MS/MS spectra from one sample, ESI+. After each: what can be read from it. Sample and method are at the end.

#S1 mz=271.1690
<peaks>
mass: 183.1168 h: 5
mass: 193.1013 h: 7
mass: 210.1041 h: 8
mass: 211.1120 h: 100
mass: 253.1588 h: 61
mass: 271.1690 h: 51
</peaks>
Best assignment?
The ion is C18H23O2+. (p = 1.00). RT = 4.9 min.
Peak formulas, by exact mass: 183.1168 = C14H15+ (loss of C4H8O2) | 193.1013 = C15H13+ (loss of C3H10O2) | 211.1120 = C15H15O+ (loss of C3H8O) | 253.1588 = C18H21O+ (loss of H2O) | 271.1690 = C18H23O2+ precursor

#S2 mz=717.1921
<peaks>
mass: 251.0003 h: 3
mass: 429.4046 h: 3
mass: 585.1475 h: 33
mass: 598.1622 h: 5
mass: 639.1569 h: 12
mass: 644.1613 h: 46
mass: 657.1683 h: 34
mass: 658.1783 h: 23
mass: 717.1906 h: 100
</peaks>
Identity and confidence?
No annotation. RT = 4.6 min

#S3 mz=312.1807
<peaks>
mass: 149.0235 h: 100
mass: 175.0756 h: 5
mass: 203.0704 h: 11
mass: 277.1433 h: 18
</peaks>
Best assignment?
C16H26NO5+; most likely C16H22O5 as [M+NH4]+. No structure assigned. (p = 0.97). RT = 4.6 min.
Peak formulas, by exact mass: 149.0235 = C8H5O3+ | 277.1433 = C16H21O4+ (loss of H2O + NH3)

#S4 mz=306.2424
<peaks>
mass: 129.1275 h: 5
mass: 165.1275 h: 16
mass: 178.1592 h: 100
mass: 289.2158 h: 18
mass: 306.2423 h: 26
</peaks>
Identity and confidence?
The ion is C19H32NO2+. (p = 0.99). RT = 4.8 min.
Peak formulas, by exact mass: 129.1275 = C8H17O+ | 165.1275 = C11H17O+ | 178.1592 = C12H20N+ | 289.2158 = C19H29O2+ (loss of NH3) | 306.2423 = C19H32NO2+ precursor

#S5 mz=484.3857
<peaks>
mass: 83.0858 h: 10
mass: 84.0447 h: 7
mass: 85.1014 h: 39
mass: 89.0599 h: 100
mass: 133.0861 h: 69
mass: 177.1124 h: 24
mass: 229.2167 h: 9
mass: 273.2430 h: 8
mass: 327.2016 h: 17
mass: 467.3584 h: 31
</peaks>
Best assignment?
C24H54NO8+; most likely C24H50O8 as [M+NH4]+. No structure assigned. (p = 0.99). RT = 5.1 min.
Possible structures for C24H50O8 [M+NH4]+ (probability): CCCCCCCCCCOCCOCCOCCOCCOCCOCCOCCO 50% | not listed 50%
Peak formulas, by exact mass: 83.0858 = C6H11+ | 85.1014 = C6H13+ | 89.0599 = C4H9O2+ | 133.0861 = C6H13O3+ | 177.1124 = C8H17O4+ | 229.2167 = C14H29O2+ | 327.2016 = C14H31O8+ | 467.3584 = C24H51O8+ (loss of NH3)

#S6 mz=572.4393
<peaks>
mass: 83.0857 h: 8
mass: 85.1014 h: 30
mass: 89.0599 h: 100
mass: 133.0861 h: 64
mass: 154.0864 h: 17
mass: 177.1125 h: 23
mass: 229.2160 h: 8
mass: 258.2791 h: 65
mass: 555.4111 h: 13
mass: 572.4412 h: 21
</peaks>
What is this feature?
The ion is C28H62NO10+. Likely class: Organooxygen compounds. (p = 1.00). RT = 5.1 min.
Peak formulas, by exact mass: 83.0857 = C6H11+ | 85.1014 = C6H13+ | 89.0599 = C4H9O2+ | 133.0861 = C6H13O3+ | 154.0864 = C8H12NO2+ | 177.1125 = C8H17O4+ | 229.2160 = C14H29O2+ | 258.2791 = C16H36NO+ | 555.4111 = C28H59O10+ (loss of NH3) | 572.4412 = C28H62NO10+ precursor

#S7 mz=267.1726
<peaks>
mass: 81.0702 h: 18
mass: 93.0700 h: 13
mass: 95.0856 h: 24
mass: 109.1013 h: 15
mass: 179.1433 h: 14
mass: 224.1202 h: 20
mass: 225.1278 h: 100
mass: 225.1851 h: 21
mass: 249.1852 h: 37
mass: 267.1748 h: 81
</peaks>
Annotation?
The ion is C19H23O+. (p = 0.93). RT = 5.0 min.
Peak formulas, by exact mass: 81.0702 = C6H9+ | 93.0700 = C7H9+ | 95.0856 = C7H11+ | 109.1013 = C8H13+ | 179.1433 = C12H19O+ (loss of C7H4) | 224.1202 = C16H16O+• | 225.1278 = C16H17O+ (loss of C3H6) | 267.1748 = C19H23O+ precursor

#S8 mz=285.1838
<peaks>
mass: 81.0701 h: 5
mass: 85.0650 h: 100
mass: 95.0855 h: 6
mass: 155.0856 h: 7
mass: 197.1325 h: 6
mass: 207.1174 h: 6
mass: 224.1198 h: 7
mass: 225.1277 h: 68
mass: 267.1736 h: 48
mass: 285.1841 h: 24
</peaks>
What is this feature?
The ion is C19H25O2+. (p = 1.00). RT = 5.0 min.
Peak formulas, by exact mass: 81.0701 = C6H9+ | 85.0650 = C5H9O+ | 95.0855 = C7H11+ | 155.0856 = C12H11+ | 197.1325 = C15H17+ (loss of C4H8O2) | 207.1174 = C16H15+ (loss of C3H10O2) | 225.1277 = C16H17O+ (loss of C3H8O) | 267.1736 = C19H23O+ (loss of H2O) | 285.1841 = C19H25O2+ precursor

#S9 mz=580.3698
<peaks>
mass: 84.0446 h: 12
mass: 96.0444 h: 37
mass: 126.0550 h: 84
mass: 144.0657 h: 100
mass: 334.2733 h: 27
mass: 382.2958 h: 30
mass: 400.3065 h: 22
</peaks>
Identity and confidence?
C28H54NO11+; most likely C28H53NO11 as [M+H]+. No structure assigned. (p = 0.99). RT = 4.7 min.
Possible structures for C28H53NO11 [M+H]+ (probability): CCCCCCCCCCCCCCCC(=O)NC1C(OC2OC(CO)C(O)C(O)C2O)OC(CO)C(O)C1O (in silico) 9% | CCCCCCCCCCCCCCCC(=O)NC1C(O)OC(CO)C(OC2OC(CO)C(O)C(O)C2O)C1O (in silico) 7% | CCCCCCCCCCCCCCCC(=O)NC1C(OC2C(O)C(O)C(O)C(O)C2O)OC(CO)C(O)C1O (in silico) 3% | not listed 81%
Peak formulas, by exact mass: 84.0446 = C4H6NO+ | 96.0444 = C5H6NO+ | 126.0550 = C6H8NO2+ | 144.0657 = C6H10NO3+ | 382.2958 = C22H40NO4+ | 400.3065 = C22H42NO5+

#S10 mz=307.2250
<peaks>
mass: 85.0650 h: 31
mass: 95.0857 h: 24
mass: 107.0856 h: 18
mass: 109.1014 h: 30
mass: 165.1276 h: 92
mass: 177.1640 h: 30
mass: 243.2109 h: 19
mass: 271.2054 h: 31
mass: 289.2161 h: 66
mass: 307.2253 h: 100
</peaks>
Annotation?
The ion is C19H31O3+. (p = 1.00). RT = 5.1 min.
Peak formulas, by exact mass: 85.0650 = C5H9O+ | 95.0857 = C7H11+ | 107.0856 = C8H11+ | 109.1014 = C8H13+ | 165.1276 = C11H17O+ | 177.1640 = C13H21+ | 243.2109 = C18H27+ (loss of CH2O2 + H2O) | 271.2054 = C19H27O+ (loss of 2 H2O) | 289.2161 = C19H29O2+ (loss of H2O) | 307.2253 = C19H31O3+ precursor

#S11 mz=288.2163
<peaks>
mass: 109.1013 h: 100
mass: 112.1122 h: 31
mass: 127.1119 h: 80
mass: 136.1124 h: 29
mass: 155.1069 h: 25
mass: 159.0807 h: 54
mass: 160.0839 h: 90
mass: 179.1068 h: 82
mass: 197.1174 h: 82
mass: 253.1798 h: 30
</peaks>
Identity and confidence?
The ion is C15H30NO4+. (p = 0.93). RT = 4.8 min.
Peak formulas, by exact mass: 109.1013 = C8H13+ | 112.1122 = C7H14N+ | 127.1119 = C8H15O+ | 136.1124 = C9H14N+ | 155.1069 = C9H15O2+ | 253.1798 = C15H25O3+ (loss of H2O + NH3)

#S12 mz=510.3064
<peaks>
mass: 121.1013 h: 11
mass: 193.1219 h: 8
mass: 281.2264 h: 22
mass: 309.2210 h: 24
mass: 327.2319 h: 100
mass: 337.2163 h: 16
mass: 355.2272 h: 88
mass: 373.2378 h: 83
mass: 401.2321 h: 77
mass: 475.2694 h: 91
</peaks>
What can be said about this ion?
C27H44NO8+; most likely C27H40O8 as [M+NH4]+. No structure assigned. (p = 0.99). RT = 4.6 min.
Peak formulas, by exact mass: 121.1013 = C9H13+ | 193.1219 = C12H17O2+ | 281.2264 = C21H29+ | 327.2319 = C22H31O2+ | 373.2378 = C23H33O4+ | 401.2321 = C24H33O5+ | 475.2694 = C27H39O7+ (loss of H2O + NH3)

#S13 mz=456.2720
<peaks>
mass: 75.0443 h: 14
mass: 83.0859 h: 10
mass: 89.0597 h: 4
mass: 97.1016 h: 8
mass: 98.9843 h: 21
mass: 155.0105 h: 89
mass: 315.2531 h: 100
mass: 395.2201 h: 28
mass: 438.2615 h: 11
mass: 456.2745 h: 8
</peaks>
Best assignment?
C20H43NO8P+; most likely C20H42NO8P as [M+H]+. No structure assigned. Likely class: Glycerophospholipids. (p = 0.99). RT = 4.7 min.
Peak formulas, by exact mass: 75.0443 = C3H7O2+ | 83.0859 = C6H11+ | 89.0597 = C4H9O2+ | 97.1016 = C7H13+ | 98.9843 = H4O4P+ | 155.0105 = C3H8O5P+ | 315.2531 = C18H35O4+ | 395.2201 = C18H36O7P+ (loss of C2H7NO) | 438.2615 = C20H41NO7P+ (loss of H2O) | 456.2745 = C20H43NO8P+ precursor

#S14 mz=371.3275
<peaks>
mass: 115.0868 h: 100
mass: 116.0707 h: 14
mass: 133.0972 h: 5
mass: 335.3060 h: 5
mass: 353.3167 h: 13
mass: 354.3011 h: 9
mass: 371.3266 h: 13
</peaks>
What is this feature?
Level 3: C21H42N2O3 | [M+H]+ | Ornithine-C16:0 or isomer | CCCCCCCCCCCCCCCC(=O)NC(CCCN)C(=O)O Chain isomers are possible. RT = 5.0 min.
Peak formulas, by exact mass: 115.0868 = C5H11N2O+ | 116.0707 = C5H10NO2+ | 133.0972 = C5H13N2O2+ | 335.3060 = C21H39N2O+ (loss of 2 H2O) | 354.3011 = C21H40NO3+ (loss of NH3) | 371.3266 = C21H43N2O3+ precursor

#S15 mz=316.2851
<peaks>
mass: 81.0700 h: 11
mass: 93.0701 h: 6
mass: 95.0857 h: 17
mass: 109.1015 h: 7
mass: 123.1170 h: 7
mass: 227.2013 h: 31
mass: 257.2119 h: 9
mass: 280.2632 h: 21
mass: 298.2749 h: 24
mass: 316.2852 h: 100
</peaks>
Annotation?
The ion is C18H38NO3+. (p = 0.99). RT = 4.8 min.
Peak formulas, by exact mass: 81.0700 = C6H9+ | 93.0701 = C7H9+ | 95.0857 = C7H11+ | 109.1015 = C8H13+ | 123.1170 = C9H15+ | 227.2013 = C14H27O2+ (loss of C4H11NO) | 257.2119 = C15H29O3+ (loss of C3H9N) | 280.2632 = C18H34NO+ (loss of 2 H2O) | 298.2749 = C18H36NO2+ (loss of H2O) | 316.2852 = C18H38NO3+ precursor

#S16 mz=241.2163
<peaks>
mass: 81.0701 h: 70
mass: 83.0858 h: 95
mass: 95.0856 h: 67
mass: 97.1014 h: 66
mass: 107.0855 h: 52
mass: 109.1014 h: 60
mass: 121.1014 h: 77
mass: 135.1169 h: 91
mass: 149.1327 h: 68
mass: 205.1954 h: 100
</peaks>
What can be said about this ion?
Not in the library, but it fragments like Lactobacillic acid (CCCCCCC1CC1CCCCCCCCCC(=O)O) offset by -56.0626 = -C4H8. 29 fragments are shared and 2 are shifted. So [M+H]+ of C15H28O2. The link is tentative. RT = 5.0 min.
Peak formulas, by exact mass: 81.0701 = C6H9+ | 83.0858 = C6H11+ | 95.0856 = C7H11+ | 97.1014 = C7H13+ | 107.0855 = C8H11+ | 109.1014 = C8H13+ | 121.1014 = C9H13+ | 205.1954 = C15H25+ (loss of 2 H2O)

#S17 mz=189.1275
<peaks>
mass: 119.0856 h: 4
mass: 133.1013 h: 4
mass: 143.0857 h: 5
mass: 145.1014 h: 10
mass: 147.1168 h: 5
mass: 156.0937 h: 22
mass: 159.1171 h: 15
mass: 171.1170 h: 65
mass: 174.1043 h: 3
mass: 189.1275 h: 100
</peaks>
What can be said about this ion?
The ion is C13H17O+. (p = 1.00). RT = 4.9 min.
Peak formulas, by exact mass: 119.0856 = C9H11+ (loss of C4H6O) | 133.1013 = C10H13+ (loss of C3H4O) | 143.0857 = C11H11+ (loss of C2H6O) | 145.1014 = C11H13+ (loss of C2H4O) | 147.1168 = C11H15+ (loss of C2H2O) | 156.0937 = C12H12+• | 159.1171 = C12H15+ (loss of CH2O) | 171.1170 = C13H15+ (loss of H2O) | 189.1275 = C13H17O+ precursor

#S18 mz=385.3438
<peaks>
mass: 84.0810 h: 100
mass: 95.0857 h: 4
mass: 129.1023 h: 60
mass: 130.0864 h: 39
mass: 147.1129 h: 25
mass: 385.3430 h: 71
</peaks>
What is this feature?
Level 2: Lys-C16:0 | C22H44N2O3 | [M+H]+ | CCCCCCCCCCCCCCCC(=O)NC(CCCCN)C(=O)O The spectrum does not separate it from CCCCCCCCCCCCCCCC(=O)NCCCCC(N)C(=O)O. RT = 5.1 min.
Peak formulas, by exact mass: 84.0810 = C5H10N+ | 95.0857 = C7H11+ | 129.1023 = C6H13N2O+ | 130.0864 = C6H12NO2+ | 147.1129 = C6H15N2O2+ | 385.3430 = C22H45N2O3+ precursor

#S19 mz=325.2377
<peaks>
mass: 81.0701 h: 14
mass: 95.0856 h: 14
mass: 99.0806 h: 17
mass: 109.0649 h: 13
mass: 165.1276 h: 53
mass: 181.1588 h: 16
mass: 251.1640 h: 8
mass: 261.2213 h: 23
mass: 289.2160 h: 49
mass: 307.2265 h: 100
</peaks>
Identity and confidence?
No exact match. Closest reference: FA 18:2;O ([M+H]+ 297.2424), shifted by +27.9949 (+CO). 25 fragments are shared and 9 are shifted. That gives C19H32O4 ([M+H]+). The formula is firmer than the structure. RT = 5.1 min.
Peak formulas, by exact mass: 81.0701 = C6H9+ | 95.0856 = C7H11+ | 99.0806 = C6H11O+ | 109.0649 = C7H9O+ | 165.1276 = C11H17O+ | 181.1588 = C12H21O+ | 251.1640 = C15H23O3+ (loss of C4H10O) | 261.2213 = C18H29O+ (loss of CH2O2 + H2O) | 289.2160 = C19H29O2+ (loss of 2 H2O) | 307.2265 = C19H31O3+ (loss of H2O)

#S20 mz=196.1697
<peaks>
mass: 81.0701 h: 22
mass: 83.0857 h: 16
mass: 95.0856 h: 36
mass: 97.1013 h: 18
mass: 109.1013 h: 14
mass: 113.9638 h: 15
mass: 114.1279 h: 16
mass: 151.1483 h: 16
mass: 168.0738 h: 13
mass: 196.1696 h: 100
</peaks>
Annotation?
The ion is C12H22NO+. (p = 0.97). RT = 4.9 min.
Peak formulas, by exact mass: 81.0701 = C6H9+ | 83.0857 = C6H11+ | 95.0856 = C7H11+ | 97.1013 = C7H13+ (loss of C5H9NO) | 109.1013 = C8H13+ (loss of C4H9NO) | 114.1279 = C7H16N+ (loss of C5H6O) | 151.1483 = C11H19+ (loss of CH3NO) | 196.1696 = C12H22NO+ precursor

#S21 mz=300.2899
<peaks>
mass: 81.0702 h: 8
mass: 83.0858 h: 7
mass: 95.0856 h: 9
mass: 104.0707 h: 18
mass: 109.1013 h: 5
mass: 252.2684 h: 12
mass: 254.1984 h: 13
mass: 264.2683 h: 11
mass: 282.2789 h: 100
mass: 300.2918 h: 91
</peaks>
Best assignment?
C18H38NO2+; most likely C18H37NO2 as [M+H]+. No structure assigned. (p = 1.00). RT = 5.0 min.
Peak formulas, by exact mass: 81.0702 = C6H9+ | 83.0858 = C6H11+ | 95.0856 = C7H11+ | 104.0707 = C4H10NO2+ | 109.1013 = C8H13+ | 252.2684 = C17H34N+ (loss of CH4O2) | 264.2683 = C18H34N+ (loss of 2 H2O) | 282.2789 = C18H36NO+ (loss of H2O) | 300.2918 = C18H38NO2+ precursor

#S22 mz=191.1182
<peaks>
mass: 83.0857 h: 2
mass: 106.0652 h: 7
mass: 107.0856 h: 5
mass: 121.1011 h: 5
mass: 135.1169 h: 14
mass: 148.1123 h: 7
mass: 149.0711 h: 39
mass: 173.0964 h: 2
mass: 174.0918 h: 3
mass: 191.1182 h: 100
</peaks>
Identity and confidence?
The ion is C11H15N2O+. (p = 0.99). RT = 4.6 min.
Peak formulas, by exact mass: 83.0857 = C6H11+ | 106.0652 = C7H8N+ (loss of C4H7NO) | 107.0856 = C8H11+ (loss of C3H4N2O) | 121.1011 = C9H13+ (loss of C2H2N2O) | 135.1169 = C10H15+ (loss of CN2O) | 148.1123 = C10H14N+ (loss of HNCO) | 149.0711 = C8H9N2O+ (loss of C3H6) | 174.0918 = C11H12NO+ (loss of NH3) | 191.1182 = C11H15N2O+ precursor

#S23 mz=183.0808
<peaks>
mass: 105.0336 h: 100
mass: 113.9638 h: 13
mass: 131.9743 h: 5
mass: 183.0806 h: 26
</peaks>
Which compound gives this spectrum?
C13H10O, seen as [M+H]+; assigned to Benzophenone, O=C(c1ccccc1)c1ccccc1. Likely class: Benzene and substituted derivatives. (p = 0.94). RT = 4.8 min.
Possible structures for C13H10O [M+H]+ (probability): Benzophenone, O=C(c1ccccc1)c1ccccc1 94% | not listed 6%
Peak formulas, by exact mass: 105.0336 = C7H5O+ benzoyl | 183.0806 = C13H11O+ precursor

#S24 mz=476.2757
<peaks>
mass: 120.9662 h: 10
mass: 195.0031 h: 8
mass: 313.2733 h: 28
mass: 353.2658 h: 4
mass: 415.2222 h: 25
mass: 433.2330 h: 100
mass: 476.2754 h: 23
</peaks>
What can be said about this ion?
LPE 16:0, C21H44NO7P, [M+Na]+ (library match). RT = 5.1 min.
Peak formulas, by exact mass: 195.0031 = C3H9NaO6P+ | 313.2733 = C19H37O3+ | 353.2658 = C19H38NaO4+ | 415.2222 = C19H37NaO6P+ (loss of C2H7NO) | 433.2330 = C19H39NaO7P+ (loss of C2H5N) | 476.2754 = C21H44NNaO7P+ precursor

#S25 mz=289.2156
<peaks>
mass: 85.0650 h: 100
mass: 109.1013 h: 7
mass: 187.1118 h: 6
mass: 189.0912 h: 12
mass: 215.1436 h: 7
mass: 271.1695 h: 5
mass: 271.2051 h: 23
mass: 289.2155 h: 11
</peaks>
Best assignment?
The ion is C19H29O2+. (p = 1.00). RT = 5.1 min.
Peak formulas, by exact mass: 85.0650 = C5H9O+ | 109.1013 = C8H13+ | 187.1118 = C13H15O+ | 189.0912 = C12H13O2+ | 215.1436 = C15H19O+ (loss of C4H10O) | 271.2051 = C19H27O+ (loss of H2O) | 289.2155 = C19H29O2+ precursor

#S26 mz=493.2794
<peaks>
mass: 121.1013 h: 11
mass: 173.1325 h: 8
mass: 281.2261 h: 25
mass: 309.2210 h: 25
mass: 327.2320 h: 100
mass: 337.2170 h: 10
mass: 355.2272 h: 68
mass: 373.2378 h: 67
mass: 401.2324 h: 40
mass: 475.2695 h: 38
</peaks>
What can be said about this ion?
The ion is C27H41O8+. (p = 1.00). RT = 4.6 min.
Peak formulas, by exact mass: 121.1013 = C9H13+ | 173.1325 = C13H17+ | 281.2261 = C21H29+ | 309.2210 = C22H29O+ | 327.2320 = C22H31O2+ | 355.2272 = C23H31O3+ | 373.2378 = C23H33O4+ | 401.2324 = C24H33O5+ (loss of C3H8O3) | 475.2695 = C27H39O7+ (loss of H2O)

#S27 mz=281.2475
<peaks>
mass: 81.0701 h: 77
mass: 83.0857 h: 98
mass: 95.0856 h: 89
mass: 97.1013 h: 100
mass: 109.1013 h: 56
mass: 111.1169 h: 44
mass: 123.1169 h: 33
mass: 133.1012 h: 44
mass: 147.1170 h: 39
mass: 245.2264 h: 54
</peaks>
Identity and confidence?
The ion is C18H33O2+. Likely class: Fatty Acyls. (p = 1.00). RT = 5.0 min.
Peak formulas, by exact mass: 81.0701 = C6H9+ | 83.0857 = C6H11+ | 95.0856 = C7H11+ | 97.1013 = C7H13+ | 109.1013 = C8H13+ | 111.1169 = C8H15+ | 123.1169 = C9H15+ | 133.1012 = C10H13+ | 147.1170 = C11H15+ | 245.2264 = C18H29+ (loss of 2 H2O)

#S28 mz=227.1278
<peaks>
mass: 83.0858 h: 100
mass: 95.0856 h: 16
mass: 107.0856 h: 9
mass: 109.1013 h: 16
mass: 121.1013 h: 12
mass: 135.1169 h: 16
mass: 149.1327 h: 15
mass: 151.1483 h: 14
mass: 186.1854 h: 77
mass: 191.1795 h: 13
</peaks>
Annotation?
C12H19O4+; most likely C12H18O4 as [M+H]+. No structure assigned. (p = 0.94). RT = 4.8 min.
Possible structures for C12H18O4 [M+H]+ (probability): 1,6-Bis(acryloyloxy)hexane, C=CC(=O)OCCCCCCOC(=O)C=C 10% | not listed 90%
Peak formulas, by exact mass: 83.0858 = C6H11+ | 95.0856 = C7H11+ | 107.0856 = C8H11+ | 109.1013 = C8H13+ | 121.1013 = C9H13+ | 135.1169 = C10H15+ (loss of C2H4O4) | 149.1327 = C11H17+ (loss of CH2O4)

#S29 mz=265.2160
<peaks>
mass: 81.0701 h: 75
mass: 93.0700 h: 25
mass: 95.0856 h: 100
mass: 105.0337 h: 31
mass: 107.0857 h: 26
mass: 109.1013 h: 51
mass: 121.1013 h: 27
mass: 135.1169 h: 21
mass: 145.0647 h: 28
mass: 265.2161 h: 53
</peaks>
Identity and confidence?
The ion is C17H29O2+. Likely class: Fatty Acyls. (p = 1.00). RT = 5.1 min.
Peak formulas, by exact mass: 81.0701 = C6H9+ | 93.0700 = C7H9+ | 95.0856 = C7H11+ | 105.0337 = C7H5O+ | 107.0857 = C8H11+ | 109.1013 = C8H13+ | 121.1013 = C9H13+ | 135.1169 = C10H15+ | 265.2161 = C17H29O2+ precursor

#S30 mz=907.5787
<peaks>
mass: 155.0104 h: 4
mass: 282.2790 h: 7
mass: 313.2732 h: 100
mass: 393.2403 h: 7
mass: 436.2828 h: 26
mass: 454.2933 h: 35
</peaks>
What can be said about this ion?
The ion is C42H89N2O14P2+. Likely class: Glycerophospholipids. (p = 0.99). RT = 5.1 min.
Peak formulas, by exact mass: 155.0104 = C3H8O5P+ | 282.2790 = C18H36NO+ | 313.2732 = C19H37O3+

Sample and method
Species: Amycolatopsis
Instrument: Q-Exactive
Preparation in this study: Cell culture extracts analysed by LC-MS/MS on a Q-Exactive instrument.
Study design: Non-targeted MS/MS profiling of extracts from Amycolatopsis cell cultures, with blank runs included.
Sample metadata: method: Q-Exactive LC-MS/MS; material: cell culture extract
Data set: Amycolatopsis Extracts
Accession: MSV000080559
